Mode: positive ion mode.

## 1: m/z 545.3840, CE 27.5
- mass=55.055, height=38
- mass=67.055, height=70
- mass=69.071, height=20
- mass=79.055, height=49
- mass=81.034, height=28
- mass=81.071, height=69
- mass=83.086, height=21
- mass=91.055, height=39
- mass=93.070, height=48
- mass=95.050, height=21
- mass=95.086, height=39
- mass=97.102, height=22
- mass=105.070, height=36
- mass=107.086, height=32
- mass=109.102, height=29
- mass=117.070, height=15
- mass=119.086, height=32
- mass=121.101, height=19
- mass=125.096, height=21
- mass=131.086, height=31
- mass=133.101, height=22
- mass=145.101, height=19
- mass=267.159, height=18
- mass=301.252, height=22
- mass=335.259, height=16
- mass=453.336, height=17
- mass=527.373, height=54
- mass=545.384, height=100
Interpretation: The ion is C33H53O6+.
Assigned peaks: 55.055 C4H7+; 67.055 C5H7+; 69.071 C5H9+; 79.055 C6H7+; 81.034 C5H5O+; 81.071 C6H9+; 83.086 C6H11+; 91.055 C7H7+; 93.070 C7H9+; 95.050 C6H7O+; 95.086 C7H11+; 97.102 C7H13+; 105.070 C8H9+; 107.086 C8H11+; 109.102 C8H13+; 117.070 C9H9+; 119.086 C9H11+; 121.101 C9H13+; 125.096 C8H13O+; 131.086 C10H11+; 133.101 C10H13+; 145.101 C11H13+; 267.159 C15H23O4+; 335.259 C21H35O3+; 527.373 C33H51O5+ loss of H2O; 545.384 C33H53O6+ (precursor)

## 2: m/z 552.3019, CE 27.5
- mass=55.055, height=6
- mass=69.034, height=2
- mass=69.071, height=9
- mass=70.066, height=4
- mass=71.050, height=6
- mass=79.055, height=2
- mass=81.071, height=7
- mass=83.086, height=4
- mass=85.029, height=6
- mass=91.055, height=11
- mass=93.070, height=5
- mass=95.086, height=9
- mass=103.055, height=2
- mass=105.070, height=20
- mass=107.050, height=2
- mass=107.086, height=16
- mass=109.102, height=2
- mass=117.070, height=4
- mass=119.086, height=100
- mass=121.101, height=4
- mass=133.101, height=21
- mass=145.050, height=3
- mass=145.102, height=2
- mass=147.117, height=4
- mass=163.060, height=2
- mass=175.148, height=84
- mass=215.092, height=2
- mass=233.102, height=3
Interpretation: Ion C25H46NO12+, likely [M+NH4]+ of C25H42O12; structure open.
Structure candidates for C25H42O12 [M+NH4]+, most likely first: 17% CC1=C(C=CC(C)OC2OC(CO)C(O)C(O)C2O)C(C)(C)CC(OC2OC(CO)C(O)C(O)C2O)C1; 9% 3-hydroxy-beta-ionol 3-[glucosyl-(1->6)-glucoside], CC1=C(C=CC(C)O)C(C)(C)CC(OC2OC(COC3OC(CO)C(O)C(O)C3O)C(O)C(O)C2O)C1; 74% none of these
Assigned peaks: 55.055 C4H7+; 69.071 C5H9+; 71.050 C4H7O+; 81.071 C6H9+; 85.029 C4H5O2+; 91.055 C7H7+; 93.070 C7H9+; 95.086 C7H11+; 105.070 C8H9+; 107.086 C8H11+; 117.070 C9H9+; 119.086 C9H11+; 121.101 C9H13+; 133.101 C10H13+; 147.117 C11H15+; 175.148 C13H19+

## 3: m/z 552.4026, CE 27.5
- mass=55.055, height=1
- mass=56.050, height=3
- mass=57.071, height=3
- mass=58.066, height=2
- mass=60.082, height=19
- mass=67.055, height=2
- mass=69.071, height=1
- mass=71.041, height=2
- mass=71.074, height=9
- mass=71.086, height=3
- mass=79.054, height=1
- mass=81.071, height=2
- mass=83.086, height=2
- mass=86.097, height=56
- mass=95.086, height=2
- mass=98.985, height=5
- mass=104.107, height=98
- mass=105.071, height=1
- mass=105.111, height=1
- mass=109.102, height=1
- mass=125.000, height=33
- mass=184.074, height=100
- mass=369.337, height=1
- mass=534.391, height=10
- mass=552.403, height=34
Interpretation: LPC 20:0, C28H58NO7P, [M+H]+; lysophosphatidylcholine by its class-specific fragments.
Assigned peaks: 60.082 C3H10N+; 86.097 C5H12N+; 98.985 H4O4P+; 104.107 C5H14NO+; 125.000 C2H6O4P+; 184.074 C5H15NO4P+; 552.403 C28H59NO7P+ (precursor)

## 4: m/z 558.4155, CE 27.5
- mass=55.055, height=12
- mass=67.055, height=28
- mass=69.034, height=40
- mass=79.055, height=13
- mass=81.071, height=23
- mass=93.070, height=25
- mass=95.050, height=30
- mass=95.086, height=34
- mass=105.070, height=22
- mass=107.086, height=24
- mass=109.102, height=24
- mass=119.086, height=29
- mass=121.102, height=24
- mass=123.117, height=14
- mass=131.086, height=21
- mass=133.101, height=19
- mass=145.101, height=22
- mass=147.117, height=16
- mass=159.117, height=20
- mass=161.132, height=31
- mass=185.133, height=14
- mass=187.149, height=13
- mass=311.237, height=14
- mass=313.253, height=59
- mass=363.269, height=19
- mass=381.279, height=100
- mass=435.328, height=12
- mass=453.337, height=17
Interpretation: The ion is C34H56NO5+.
Assigned peaks: 55.055 C4H7+; 67.055 C5H7+; 69.034 C4H5O+; 79.055 C6H7+; 81.071 C6H9+; 93.070 C7H9+; 95.050 C6H7O+; 95.086 C7H11+; 105.070 C8H9+; 107.086 C8H11+; 109.102 C8H13+; 119.086 C9H11+; 121.102 C9H13+; 123.117 C9H15+; 131.086 C10H11+; 133.101 C10H13+; 145.101 C11H13+; 147.117 C11H15+; 159.117 C12H15+; 161.132 C12H17+; 185.133 C14H17+; 187.149 C14H19+; 311.237 C22H31O+; 313.253 C22H33O+; 381.279 C26H37O2+ loss of C8H19NO3; 453.337 C30H45O3+ loss of C4H11NO2

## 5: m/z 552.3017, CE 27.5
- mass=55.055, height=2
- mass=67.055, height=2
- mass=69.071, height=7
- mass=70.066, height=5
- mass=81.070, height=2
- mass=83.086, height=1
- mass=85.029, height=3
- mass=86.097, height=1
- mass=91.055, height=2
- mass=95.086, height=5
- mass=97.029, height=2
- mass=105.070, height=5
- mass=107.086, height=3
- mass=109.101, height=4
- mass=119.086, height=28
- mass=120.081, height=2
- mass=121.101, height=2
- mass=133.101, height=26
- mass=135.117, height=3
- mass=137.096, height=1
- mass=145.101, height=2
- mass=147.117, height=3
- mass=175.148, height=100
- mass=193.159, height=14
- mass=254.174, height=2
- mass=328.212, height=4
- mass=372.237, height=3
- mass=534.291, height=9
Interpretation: The ion is C25H46NO12+.
Assigned peaks: 69.071 C5H9+; 95.086 C7H11+; 105.070 C8H9+; 119.086 C9H11+; 133.101 C10H13+; 175.148 C13H19+; 193.159 C13H21O+

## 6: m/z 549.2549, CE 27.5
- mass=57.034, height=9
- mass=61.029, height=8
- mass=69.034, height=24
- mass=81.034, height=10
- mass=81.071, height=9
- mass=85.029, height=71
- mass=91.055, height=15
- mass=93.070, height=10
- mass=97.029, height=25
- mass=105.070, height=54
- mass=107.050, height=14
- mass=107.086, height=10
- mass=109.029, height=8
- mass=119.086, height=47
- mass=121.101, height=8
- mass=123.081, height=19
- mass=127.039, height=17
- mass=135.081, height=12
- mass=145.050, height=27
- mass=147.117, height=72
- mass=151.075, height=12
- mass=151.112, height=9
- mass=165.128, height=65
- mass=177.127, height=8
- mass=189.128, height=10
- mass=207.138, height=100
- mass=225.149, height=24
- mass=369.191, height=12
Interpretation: The ion is C25H41O13+.
Assigned peaks: 57.034 C3H5O+; 61.029 C2H5O2+; 69.034 C4H5O+; 81.034 C5H5O+; 81.071 C6H9+; 85.029 C4H5O2+; 91.055 C7H7+; 93.070 C7H9+; 97.029 C5H5O2+; 105.070 C8H9+; 107.050 C7H7O+; 107.086 C8H11+; 109.029 C6H5O2+; 119.086 C9H11+; 121.101 C9H13+; 123.081 C8H11O+; 127.039 C6H7O3+; 135.081 C9H11O+; 145.050 C6H9O4+; 147.117 C11H15+; 151.075 C9H11O2+; 151.112 C10H15O+; 165.128 C11H17O+; 177.127 C12H17O+; 189.128 C13H17O+; 207.138 C13H19O2+; 225.149 C13H21O3+; 369.191 C19H29O7+ loss of C6H12O6

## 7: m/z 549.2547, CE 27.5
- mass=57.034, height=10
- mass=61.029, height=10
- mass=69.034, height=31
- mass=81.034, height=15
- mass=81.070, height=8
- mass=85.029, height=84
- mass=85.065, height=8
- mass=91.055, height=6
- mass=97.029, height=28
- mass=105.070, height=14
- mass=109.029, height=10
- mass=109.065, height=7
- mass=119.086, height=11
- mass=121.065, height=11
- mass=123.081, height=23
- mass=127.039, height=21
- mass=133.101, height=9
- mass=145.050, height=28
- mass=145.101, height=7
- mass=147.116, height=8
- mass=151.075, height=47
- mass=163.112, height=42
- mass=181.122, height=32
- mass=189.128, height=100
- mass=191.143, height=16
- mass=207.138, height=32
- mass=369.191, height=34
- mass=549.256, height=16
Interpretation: The ion is C25H41O13+.
Assigned peaks: 57.034 C3H5O+; 61.029 C2H5O2+; 69.034 C4H5O+; 81.034 C5H5O+; 81.070 C6H9+; 85.029 C4H5O2+; 85.065 C5H9O+; 91.055 C7H7+; 97.029 C5H5O2+; 105.070 C8H9+; 109.029 C6H5O2+; 109.065 C7H9O+; 119.086 C9H11+; 121.065 C8H9O+; 123.081 C8H11O+; 127.039 C6H7O3+; 133.101 C10H13+; 145.050 C6H9O4+; 145.101 C11H13+; 147.116 C11H15+; 151.075 C9H11O2+; 163.112 C11H15O+; 181.122 C11H17O2+; 189.128 C13H17O+; 191.143 C13H19O+; 207.138 C13H19O2+; 369.191 C19H29O7+ loss of C6H12O6; 549.256 C25H41O13+ (precursor)

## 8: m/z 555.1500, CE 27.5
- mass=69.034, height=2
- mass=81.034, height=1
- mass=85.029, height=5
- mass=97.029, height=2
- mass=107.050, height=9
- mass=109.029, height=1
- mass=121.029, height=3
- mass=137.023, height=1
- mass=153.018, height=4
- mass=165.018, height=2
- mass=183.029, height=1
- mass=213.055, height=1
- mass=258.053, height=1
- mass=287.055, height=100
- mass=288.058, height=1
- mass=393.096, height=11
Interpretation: Ion C28H27O12+, likely [M+H]+ of C28H26O12; structure open.
Assigned peaks: 85.029 C4H5O2+; 107.050 C7H7O+; 287.055 C15H11O6+

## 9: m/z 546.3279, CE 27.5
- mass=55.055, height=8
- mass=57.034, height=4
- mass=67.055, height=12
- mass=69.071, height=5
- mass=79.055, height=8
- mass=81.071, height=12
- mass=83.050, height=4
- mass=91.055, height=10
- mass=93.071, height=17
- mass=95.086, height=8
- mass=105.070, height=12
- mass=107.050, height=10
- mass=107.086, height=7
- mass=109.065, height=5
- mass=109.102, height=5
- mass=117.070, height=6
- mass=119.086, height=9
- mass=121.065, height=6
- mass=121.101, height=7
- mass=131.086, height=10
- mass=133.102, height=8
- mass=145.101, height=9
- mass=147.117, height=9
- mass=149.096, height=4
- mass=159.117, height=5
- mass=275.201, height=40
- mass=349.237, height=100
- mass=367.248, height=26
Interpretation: Ion C27H48NO10+, likely [M+NH4]+ of C27H44O10; structure open.
Assigned peaks: 55.055 C4H7+; 57.034 C3H5O+; 67.055 C5H7+; 69.071 C5H9+; 79.055 C6H7+; 81.071 C6H9+; 83.050 C5H7O+; 91.055 C7H7+; 93.071 C7H9+; 95.086 C7H11+; 105.070 C8H9+; 107.050 C7H7O+; 107.086 C8H11+; 109.065 C7H9O+; 109.102 C8H13+; 117.070 C9H9+; 119.086 C9H11+; 121.065 C8H9O+; 121.101 C9H13+; 131.086 C10H11+; 133.102 C10H13+; 145.101 C11H13+; 147.117 C11H15+; 159.117 C12H15+; 275.201 C18H27O2+; 349.237 C21H33O4+ loss of C6H15NO6; 367.248 C21H35O5+ loss of C6H13NO5

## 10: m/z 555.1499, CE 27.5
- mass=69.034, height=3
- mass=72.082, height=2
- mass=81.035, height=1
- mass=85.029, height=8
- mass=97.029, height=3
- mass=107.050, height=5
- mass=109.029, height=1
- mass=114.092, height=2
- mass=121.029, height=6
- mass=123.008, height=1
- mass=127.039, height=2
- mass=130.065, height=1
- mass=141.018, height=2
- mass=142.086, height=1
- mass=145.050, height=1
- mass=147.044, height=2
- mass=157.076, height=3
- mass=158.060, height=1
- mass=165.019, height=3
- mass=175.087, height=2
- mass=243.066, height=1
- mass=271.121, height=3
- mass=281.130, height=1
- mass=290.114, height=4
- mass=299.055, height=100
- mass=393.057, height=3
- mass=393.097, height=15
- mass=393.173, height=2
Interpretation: Ion C28H27O12+, likely [M+H]+ of C28H26O12; structure open.
Assigned peaks: 85.029 C4H5O2+; 107.050 C7H7O+; 121.029 C7H5O2+; 299.055 C16H11O6+; 393.097 C22H17O7+ loss of C6H10O5

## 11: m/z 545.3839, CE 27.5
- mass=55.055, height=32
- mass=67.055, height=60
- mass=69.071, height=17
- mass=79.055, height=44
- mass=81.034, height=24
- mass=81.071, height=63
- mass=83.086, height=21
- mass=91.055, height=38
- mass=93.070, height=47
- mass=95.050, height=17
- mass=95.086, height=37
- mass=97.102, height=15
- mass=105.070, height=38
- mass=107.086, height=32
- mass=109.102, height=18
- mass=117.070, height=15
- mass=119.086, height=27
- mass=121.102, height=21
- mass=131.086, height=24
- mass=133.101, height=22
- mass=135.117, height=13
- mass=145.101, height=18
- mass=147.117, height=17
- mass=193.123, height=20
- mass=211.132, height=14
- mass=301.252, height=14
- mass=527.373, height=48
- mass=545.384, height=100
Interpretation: The ion is C33H53O6+.
Assigned peaks: 55.055 C4H7+; 67.055 C5H7+; 69.071 C5H9+; 79.055 C6H7+; 81.034 C5H5O+; 81.071 C6H9+; 83.086 C6H11+; 91.055 C7H7+; 93.070 C7H9+; 95.050 C6H7O+; 95.086 C7H11+; 97.102 C7H13+; 105.070 C8H9+; 107.086 C8H11+; 109.102 C8H13+; 117.070 C9H9+; 119.086 C9H11+; 121.102 C9H13+; 131.086 C10H11+; 133.101 C10H13+; 135.117 C10H15+; 145.101 C11H13+; 147.117 C11H15+; 193.123 C12H17O2+; 527.373 C33H51O5+ loss of H2O; 545.384 C33H53O6+ (precursor)

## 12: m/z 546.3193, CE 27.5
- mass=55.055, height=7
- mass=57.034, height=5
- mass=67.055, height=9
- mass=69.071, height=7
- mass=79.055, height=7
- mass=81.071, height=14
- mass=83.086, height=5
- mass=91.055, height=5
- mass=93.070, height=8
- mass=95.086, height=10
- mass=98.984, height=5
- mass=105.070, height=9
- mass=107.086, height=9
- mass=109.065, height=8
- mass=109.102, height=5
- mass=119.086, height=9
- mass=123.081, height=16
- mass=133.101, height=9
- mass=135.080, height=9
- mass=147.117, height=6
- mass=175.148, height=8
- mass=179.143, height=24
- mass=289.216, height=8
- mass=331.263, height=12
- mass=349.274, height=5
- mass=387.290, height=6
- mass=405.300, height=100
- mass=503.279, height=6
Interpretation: The ion is C27H49NO8P+.
Assigned peaks: 55.055 C4H7+; 57.034 C3H5O+; 67.055 C5H7+; 69.071 C5H9+; 79.055 C6H7+; 81.071 C6H9+; 83.086 C6H11+; 91.055 C7H7+; 93.070 C7H9+; 95.086 C7H11+; 98.984 H4O4P+; 105.070 C8H9+; 107.086 C8H11+; 109.065 C7H9O+; 109.102 C8H13+; 119.086 C9H11+; 123.081 C8H11O+; 133.101 C10H13+; 135.080 C9H11O+; 147.117 C11H15+; 175.148 C13H19+; 179.143 C12H19O+; 289.216 C19H29O2+; 387.290 C25H39O3+ loss of C2H10NO5P; 405.300 C25H41O4+ loss of C2H8NO4P; 503.279 C25H44O8P+ loss of C2H5N

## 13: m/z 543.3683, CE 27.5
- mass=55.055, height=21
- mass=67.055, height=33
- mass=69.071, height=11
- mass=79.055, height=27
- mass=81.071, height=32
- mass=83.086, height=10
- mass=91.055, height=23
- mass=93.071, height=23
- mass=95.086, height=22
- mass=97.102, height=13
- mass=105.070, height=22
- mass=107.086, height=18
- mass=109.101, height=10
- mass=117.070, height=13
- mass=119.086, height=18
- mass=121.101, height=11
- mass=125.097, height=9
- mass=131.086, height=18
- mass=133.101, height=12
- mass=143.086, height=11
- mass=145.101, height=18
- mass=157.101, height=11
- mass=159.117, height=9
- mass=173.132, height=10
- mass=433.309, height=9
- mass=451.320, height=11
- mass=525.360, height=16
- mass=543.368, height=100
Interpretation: The ion is C33H51O6+.
Assigned peaks: 55.055 C4H7+; 67.055 C5H7+; 69.071 C5H9+; 79.055 C6H7+; 81.071 C6H9+; 83.086 C6H11+; 91.055 C7H7+; 93.071 C7H9+; 95.086 C7H11+; 97.102 C7H13+; 105.070 C8H9+; 107.086 C8H11+; 109.101 C8H13+; 117.070 C9H9+; 119.086 C9H11+; 121.101 C9H13+; 125.097 C8H13O+; 131.086 C10H11+; 133.101 C10H13+; 143.086 C11H11+; 145.101 C11H13+; 157.101 C12H13+; 159.117 C12H15+; 173.132 C13H17+; 525.360 C33H49O5+ loss of H2O; 543.368 C33H51O6+ (precursor)

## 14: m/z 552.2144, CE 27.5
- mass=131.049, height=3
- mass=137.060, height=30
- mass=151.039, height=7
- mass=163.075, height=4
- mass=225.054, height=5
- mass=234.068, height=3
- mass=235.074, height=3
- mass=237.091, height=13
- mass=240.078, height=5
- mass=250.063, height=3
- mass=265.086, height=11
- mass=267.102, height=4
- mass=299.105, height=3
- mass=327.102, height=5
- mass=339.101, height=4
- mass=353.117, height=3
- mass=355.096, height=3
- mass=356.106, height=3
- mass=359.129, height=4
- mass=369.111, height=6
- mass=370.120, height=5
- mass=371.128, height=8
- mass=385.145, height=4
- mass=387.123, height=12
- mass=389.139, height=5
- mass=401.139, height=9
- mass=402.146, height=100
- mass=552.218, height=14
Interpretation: Unknown.

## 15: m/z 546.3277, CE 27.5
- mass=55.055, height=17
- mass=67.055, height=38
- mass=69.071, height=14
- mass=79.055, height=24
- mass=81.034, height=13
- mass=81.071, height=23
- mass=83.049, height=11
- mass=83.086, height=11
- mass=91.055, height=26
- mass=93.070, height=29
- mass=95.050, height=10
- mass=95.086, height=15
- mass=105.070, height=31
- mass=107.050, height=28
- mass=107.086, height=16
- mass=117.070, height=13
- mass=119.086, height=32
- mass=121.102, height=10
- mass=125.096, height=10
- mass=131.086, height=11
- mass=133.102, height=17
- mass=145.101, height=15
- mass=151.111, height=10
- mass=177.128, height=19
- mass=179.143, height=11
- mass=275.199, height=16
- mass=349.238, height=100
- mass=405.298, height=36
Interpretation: Ion C27H48NO10+, likely [M+NH4]+ of C27H44O10; structure open. Class: Fatty Acyls.
Assigned peaks: 55.055 C4H7+; 67.055 C5H7+; 69.071 C5H9+; 79.055 C6H7+; 81.034 C5H5O+; 81.071 C6H9+; 83.049 C5H7O+; 83.086 C6H11+; 91.055 C7H7+; 93.070 C7H9+; 95.050 C6H7O+; 95.086 C7H11+; 105.070 C8H9+; 107.050 C7H7O+; 107.086 C8H11+; 117.070 C9H9+; 119.086 C9H11+; 121.102 C9H13+; 125.096 C8H13O+; 131.086 C10H11+; 133.102 C10H13+; 145.101 C11H13+; 177.128 C12H17O+; 179.143 C12H19O+; 349.238 C21H33O4+ loss of C6H15NO6

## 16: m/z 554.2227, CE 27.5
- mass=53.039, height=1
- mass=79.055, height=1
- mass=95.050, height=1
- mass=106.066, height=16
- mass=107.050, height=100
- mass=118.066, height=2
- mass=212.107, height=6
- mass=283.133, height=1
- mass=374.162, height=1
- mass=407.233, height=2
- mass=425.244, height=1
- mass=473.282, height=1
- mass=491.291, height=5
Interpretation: Ion C26H36NO12+, likely [M+H]+ of C26H35NO12; structure open.
Structure candidates, most likely first: 6% OCC1OC(OCc2ccccc2NCc2ccccc2OC2OC(CO)C(O)C(O)C2O)C(O)C(O)C1O as [M+H]+ (in silico); 4% CC(=O)OC(C)C(O)(Cc1ccc(O)cc1)C(=O)OCc1ccc(OC2OC(CO)C(O)C(O)C2O)cc1 as [M+NH4]+; 90% none of these
Assigned peaks: 106.066 C7H8N+; 107.050 C7H7O+; 212.107 C14H14NO+

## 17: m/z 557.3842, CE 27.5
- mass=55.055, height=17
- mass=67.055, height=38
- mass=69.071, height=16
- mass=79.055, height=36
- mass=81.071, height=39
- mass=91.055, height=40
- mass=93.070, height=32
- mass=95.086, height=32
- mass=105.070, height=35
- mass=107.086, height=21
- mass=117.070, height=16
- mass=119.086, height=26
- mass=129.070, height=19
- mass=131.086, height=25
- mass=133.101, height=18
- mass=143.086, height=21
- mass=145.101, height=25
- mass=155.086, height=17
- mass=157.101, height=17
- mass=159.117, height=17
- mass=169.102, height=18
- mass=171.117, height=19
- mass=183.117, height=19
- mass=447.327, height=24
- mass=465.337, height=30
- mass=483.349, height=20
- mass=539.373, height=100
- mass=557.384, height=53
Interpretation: The ion is C34H53O6+.
Assigned peaks: 55.055 C4H7+; 67.055 C5H7+; 69.071 C5H9+; 79.055 C6H7+; 81.071 C6H9+; 91.055 C7H7+; 93.070 C7H9+; 95.086 C7H11+; 105.070 C8H9+; 107.086 C8H11+; 117.070 C9H9+; 119.086 C9H11+; 129.070 C10H9+; 131.086 C10H11+; 133.101 C10H13+; 143.086 C11H11+; 145.101 C11H13+; 155.086 C12H11+; 157.101 C12H13+; 159.117 C12H15+; 169.102 C13H13+; 171.117 C13H15+; 183.117 C14H15+; 447.327 C31H43O2+ loss of C3H10O4; 465.337 C31H45O3+ loss of C3H8O3; 483.349 C31H47O4+ loss of C3H6O2; 539.373 C34H51O5+ loss of H2O; 557.384 C34H53O6+ (precursor)

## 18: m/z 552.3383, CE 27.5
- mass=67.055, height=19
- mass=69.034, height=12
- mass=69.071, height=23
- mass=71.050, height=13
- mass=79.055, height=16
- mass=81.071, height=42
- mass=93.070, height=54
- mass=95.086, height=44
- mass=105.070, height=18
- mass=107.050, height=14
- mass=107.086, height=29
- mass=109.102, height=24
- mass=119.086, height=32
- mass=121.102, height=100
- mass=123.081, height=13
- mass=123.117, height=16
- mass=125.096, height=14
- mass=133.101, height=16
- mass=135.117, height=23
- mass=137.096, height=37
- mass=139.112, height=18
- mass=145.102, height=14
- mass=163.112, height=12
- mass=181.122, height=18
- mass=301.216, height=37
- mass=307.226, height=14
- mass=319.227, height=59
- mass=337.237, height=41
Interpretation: Ion C26H50NO11+, likely [M+NH4]+ of C26H46O11; structure open.
Assigned peaks: 67.055 C5H7+; 69.034 C4H5O+; 69.071 C5H9+; 71.050 C4H7O+; 79.055 C6H7+; 81.071 C6H9+; 93.070 C7H9+; 95.086 C7H11+; 105.070 C8H9+; 107.050 C7H7O+; 107.086 C8H11+; 109.102 C8H13+; 119.086 C9H11+; 121.102 C9H13+; 123.081 C8H11O+; 123.117 C9H15+; 125.096 C8H13O+; 133.101 C10H13+; 135.117 C10H15+; 137.096 C9H13O+; 139.112 C9H15O+; 145.102 C11H13+; 163.112 C11H15O+; 301.216 C20H29O2+

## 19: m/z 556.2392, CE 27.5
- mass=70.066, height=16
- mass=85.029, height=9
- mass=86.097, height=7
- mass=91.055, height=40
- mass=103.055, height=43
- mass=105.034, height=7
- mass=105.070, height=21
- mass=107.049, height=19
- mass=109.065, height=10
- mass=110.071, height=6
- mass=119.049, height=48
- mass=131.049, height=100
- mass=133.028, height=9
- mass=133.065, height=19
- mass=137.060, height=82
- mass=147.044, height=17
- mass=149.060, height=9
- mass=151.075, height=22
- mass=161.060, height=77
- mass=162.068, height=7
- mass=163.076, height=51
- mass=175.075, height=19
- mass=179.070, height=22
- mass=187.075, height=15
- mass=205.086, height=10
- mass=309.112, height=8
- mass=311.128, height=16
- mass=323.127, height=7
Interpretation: The ion is C26H38NO12+.
Assigned peaks: 85.029 C4H5O2+; 91.055 C7H7+; 103.055 C8H7+; 105.034 C7H5O+; 105.070 C8H9+; 107.049 C7H7O+; 109.065 C7H9O+; 119.049 C8H7O+; 131.049 C9H7O+; 133.028 C8H5O2+; 133.065 C9H9O+; 137.060 C8H9O2+; 147.044 C9H7O2+; 149.060 C9H9O2+; 151.075 C9H11O2+; 161.060 C10H9O2+; 163.076 C10H11O2+; 175.075 C11H11O2+; 179.070 C10H11O3+; 187.075 C12H11O2+; 205.086 C12H13O3+

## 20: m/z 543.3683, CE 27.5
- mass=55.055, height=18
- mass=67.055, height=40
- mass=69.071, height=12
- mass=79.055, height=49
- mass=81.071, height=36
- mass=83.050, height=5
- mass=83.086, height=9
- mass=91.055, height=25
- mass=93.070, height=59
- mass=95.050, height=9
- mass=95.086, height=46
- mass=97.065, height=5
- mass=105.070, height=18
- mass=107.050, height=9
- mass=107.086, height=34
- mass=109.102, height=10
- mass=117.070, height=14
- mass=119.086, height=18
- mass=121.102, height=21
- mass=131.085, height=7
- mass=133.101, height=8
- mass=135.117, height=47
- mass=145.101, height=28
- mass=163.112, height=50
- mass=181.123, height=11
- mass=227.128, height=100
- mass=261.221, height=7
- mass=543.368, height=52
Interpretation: The ion is C33H51O6+.
Assigned peaks: 55.055 C4H7+; 67.055 C5H7+; 69.071 C5H9+; 79.055 C6H7+; 81.071 C6H9+; 83.050 C5H7O+; 83.086 C6H11+; 91.055 C7H7+; 93.070 C7H9+; 95.050 C6H7O+; 95.086 C7H11+; 97.065 C6H9O+; 105.070 C8H9+; 107.050 C7H7O+; 107.086 C8H11+; 109.102 C8H13+; 117.070 C9H9+; 119.086 C9H11+; 121.102 C9H13+; 131.085 C10H11+; 133.101 C10H13+; 135.117 C10H15+; 145.101 C11H13+; 163.112 C11H15O+; 181.123 C11H17O2+; 227.128 C12H19O4+; 261.221 C18H29O+; 543.368 C33H51O6+ (precursor)

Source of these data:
Source given for the study: Bletilla striata
Instrument: Q Exactive
Data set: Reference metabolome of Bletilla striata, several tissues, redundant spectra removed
